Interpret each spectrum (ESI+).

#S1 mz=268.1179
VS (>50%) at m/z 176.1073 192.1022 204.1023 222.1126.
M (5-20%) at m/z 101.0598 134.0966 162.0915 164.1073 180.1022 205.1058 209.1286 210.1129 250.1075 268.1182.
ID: The ion is C13H18NO5+. Estimated probability 0.99. Retention 1.3 min.
Peak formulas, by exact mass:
101.0598 C5H9O2+
134.0966 C9H12N+
162.0915 C10H12NO+
164.1073 C10H14NO+
176.1073 C11H14NO+
180.1022 C10H14NO2+
192.1022 C11H14NO2+
204.1023 C12H14NO2+
210.1129 C11H16NO3+
222.1126 C12H16NO3+
250.1075 C13H16NO4+
268.1182 precursor

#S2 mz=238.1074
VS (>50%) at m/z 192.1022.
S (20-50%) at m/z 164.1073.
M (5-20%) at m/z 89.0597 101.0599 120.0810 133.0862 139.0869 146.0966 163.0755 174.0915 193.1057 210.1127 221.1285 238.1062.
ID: C12H16NO4+; most likely C12H15NO4 as [M+H]+. No structure assigned. Estimated probability 0.71. Retention 1.3 min.
Ranked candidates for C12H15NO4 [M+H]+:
CC1OC(=O)Cn2c(C=O)ccc2C(O)C1C: 5%
Cc1ccc(C=O)n1CCCCC(=O)C(=O)O (in silico): 5%
CC1OC(=O)C(n2c(C=O)ccc2CO)C1C: 4%
something else: 86%
Peak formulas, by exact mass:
89.0597 C4H9O2+
101.0599 C5H9O2+
120.0810 C8H10N+
133.0862 C6H13O3+
146.0966 C10H12N+
163.0755 C10H11O2+
164.1073 C10H14NO+
174.0915 C11H12NO+
192.1022 C11H14NO2+
210.1127 C11H16NO3+
238.1062 precursor

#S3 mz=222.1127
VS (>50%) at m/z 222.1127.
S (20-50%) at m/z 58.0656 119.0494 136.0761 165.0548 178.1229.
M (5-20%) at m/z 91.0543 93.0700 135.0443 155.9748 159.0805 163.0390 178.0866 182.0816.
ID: The ion is C12H16NO3+. Estimated probability 1.00. Retention 1.3 min.
Peak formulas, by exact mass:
58.0656 C3H8N+
91.0543 C7H7+
93.0700 C7H9+
119.0494 C8H7O+
135.0443 C8H7O2+
136.0761 C8H10NO+
159.0805 C11H11O+
163.0390 C9H7O3+
165.0548 C9H9O3+
178.0866 C10H12NO2+
178.1229 C11H16NO+
182.0816 C9H12NO3+
222.1127 precursor

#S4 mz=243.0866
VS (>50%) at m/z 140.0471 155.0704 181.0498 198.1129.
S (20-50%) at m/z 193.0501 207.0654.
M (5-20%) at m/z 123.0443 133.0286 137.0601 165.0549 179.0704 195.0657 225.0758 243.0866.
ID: C11H15O6+; most likely C11H14O6 as [M+H]+. No structure assigned. Estimated probability 0.96. Retention 1.3 min.
Ranked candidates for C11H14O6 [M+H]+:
2,3-dihydroxy-1-(4-hydroxy-3,5-dimethoxyphenyl)propan-1-one, COc1cc(C(=O)C(O)CO)cc(OC)c1O: 44%
something else: 56%
Peak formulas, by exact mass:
123.0443 C7H7O2+
133.0286 C8H5O2+
137.0601 C8H9O2+
140.0471 C7H8O3+•
155.0704 C8H11O3+
165.0549 C9H9O3+
179.0704 C10H11O3+
181.0498 C9H9O4+
193.0501 C10H9O4+
195.0657 C10H11O4+
207.0654 C11H11O4+
225.0758 C11H13O5+
243.0866 precursor

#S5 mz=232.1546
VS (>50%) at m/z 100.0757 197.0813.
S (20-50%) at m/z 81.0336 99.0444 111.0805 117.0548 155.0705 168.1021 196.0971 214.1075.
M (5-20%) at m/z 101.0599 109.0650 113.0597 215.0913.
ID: The ion is C11H22NO4+. Estimated probability 0.93. Retention 1.4 min.
Peak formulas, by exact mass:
81.0336 C5H5O+
99.0444 C5H7O2+
100.0757 C5H10NO+
101.0599 C5H9O2+
109.0650 C7H9O+
111.0805 C7H11O+
113.0597 C6H9O2+
117.0548 C5H9O3+
155.0705 C8H11O3+
168.1021 C9H14NO2+

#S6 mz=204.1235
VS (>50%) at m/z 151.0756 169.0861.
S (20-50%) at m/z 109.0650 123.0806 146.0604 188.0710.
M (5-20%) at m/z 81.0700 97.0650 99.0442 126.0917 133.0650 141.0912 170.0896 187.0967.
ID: C9H18NO4+; most likely C9H14O4 as [M+NH4]+. No structure assigned. Estimated probability 0.95. Retention 1.4 min.
Peak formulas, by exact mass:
81.0700 C6H9+
97.0650 C6H9O+
99.0442 C5H7O2+
109.0650 C7H9O+
123.0806 C8H11O+
133.0650 C9H9O+
141.0912 C8H13O2+
151.0756 C9H11O2+
169.0861 C9H13O3+
187.0967 C9H15O4+

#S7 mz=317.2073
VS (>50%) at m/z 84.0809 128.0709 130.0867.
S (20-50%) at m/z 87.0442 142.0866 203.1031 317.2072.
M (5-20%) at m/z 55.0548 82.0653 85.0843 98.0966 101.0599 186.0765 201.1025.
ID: C15H29N2O5+; most likely C15H28N2O5 as [M+H]+. No structure assigned. Estimated probability 0.86. Retention 1.4 min.
Peak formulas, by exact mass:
55.0548 C4H7+
82.0653 C5H8N+
84.0809 C5H10N+
87.0442 C4H7O2+
98.0966 C6H12N+
101.0599 C5H9O2+
128.0709 C6H10NO2+
130.0867 C6H12NO2+
142.0866 C7H12NO2+
186.0765 C8H12NO4+
201.1025 C12H13N2O+
203.1031 C8H15N2O4+
317.2072 precursor

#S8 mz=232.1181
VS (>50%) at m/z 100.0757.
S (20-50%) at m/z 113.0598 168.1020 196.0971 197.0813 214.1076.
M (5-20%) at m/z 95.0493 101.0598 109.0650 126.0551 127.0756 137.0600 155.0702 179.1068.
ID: The ion is C10H18NO5+. Estimated probability 0.99. Retention 1.4 min.
Peak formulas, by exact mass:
95.0493 C6H7O+
100.0757 C5H10NO+
101.0598 C5H9O2+
109.0650 C7H9O+
113.0598 C6H9O2+
126.0551 C6H8NO2+
127.0756 C7H11O2+
137.0600 C8H9O2+
155.0702 C8H11O3+
168.1020 C9H14NO2+
196.0971 C10H14NO3+
197.0813 C10H13O4+
214.1076 C10H16NO4+

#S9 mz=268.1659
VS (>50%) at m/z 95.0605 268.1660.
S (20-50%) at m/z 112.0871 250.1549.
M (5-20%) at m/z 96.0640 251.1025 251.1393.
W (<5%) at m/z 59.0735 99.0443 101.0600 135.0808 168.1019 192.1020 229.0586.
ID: C13H22N3O3+; most likely C13H21N3O3 as [M+H]+. No structure assigned. Estimated probability 0.95. Retention 1.4 min.
Ranked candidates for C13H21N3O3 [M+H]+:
O=C(O)CCCCCCC(=O)NCCc1cnc[nH]1 (in silico): 18%
something else: 82%
Peak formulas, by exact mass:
95.0605 C5H7N2+
112.0871 C5H10N3+
250.1549 C13H20N3O2+
251.1393 C13H19N2O3+
268.1660 precursor

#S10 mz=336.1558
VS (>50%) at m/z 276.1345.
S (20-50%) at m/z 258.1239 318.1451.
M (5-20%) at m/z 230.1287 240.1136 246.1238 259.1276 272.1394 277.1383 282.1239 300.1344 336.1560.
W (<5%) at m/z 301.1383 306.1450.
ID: C16H22N3O5+; most likely C16H21N3O5 as [M+H]+. No structure assigned. Estimated probability 0.95. Retention 1.4 min.
Peak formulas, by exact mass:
230.1287 C13H16N3O+
240.1136 C14H14N3O+
246.1238 C13H16N3O2+
258.1239 C14H16N3O2+
272.1394 C15H18N3O2+
276.1345 C14H18N3O3+
282.1239 C16H16N3O2+
300.1344 C16H18N3O3+
306.1450 C15H20N3O4+
318.1451 C16H20N3O4+
336.1560 precursor

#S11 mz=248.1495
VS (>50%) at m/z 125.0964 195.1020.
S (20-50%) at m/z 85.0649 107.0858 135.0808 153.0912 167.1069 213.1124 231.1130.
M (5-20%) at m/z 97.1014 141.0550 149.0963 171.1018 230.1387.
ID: C11H22NO5+; most likely C11H18O5 as [M+NH4]+. No structure assigned. Estimated probability 0.99. Retention 1.5 min.
Peak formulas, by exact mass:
85.0649 C5H9O+
97.1014 C7H13+
107.0858 C8H11+
125.0964 C8H13O+
135.0808 C9H11O+
149.0963 C10H13O+
153.0912 C9H13O2+
167.1069 C10H15O2+
171.1018 C9H15O3+
195.1020 C11H15O3+
213.1124 C11H17O4+
230.1387 C11H20NO4+

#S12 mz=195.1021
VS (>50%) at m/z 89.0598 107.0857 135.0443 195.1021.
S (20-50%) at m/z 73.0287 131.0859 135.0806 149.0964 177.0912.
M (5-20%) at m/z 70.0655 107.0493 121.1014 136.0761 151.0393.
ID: Formula only (level 4): ion C11H15O3+; adduct uncertain. Possibly an in-source product of S11. Retention 1.5 min.
Peak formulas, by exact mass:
73.0287 C3H5O2+
107.0493 C7H7O+
107.0857 C8H11+
121.1014 C9H13+
131.0859 C10H11+
135.0443 C8H7O2+
135.0806 C9H11O+
149.0964 C10H13O+
151.0393 C8H7O3+
177.0912 C11H13O2+
195.1021 precursor

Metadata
Organism or sample type: Homo sapiens
Acquired on: Q Exactive
Study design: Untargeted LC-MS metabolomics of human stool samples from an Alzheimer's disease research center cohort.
This injection: material: stool
Dataset: U19 Stanford ADRC Samples
Tags: metabolomics, stool samples
Repository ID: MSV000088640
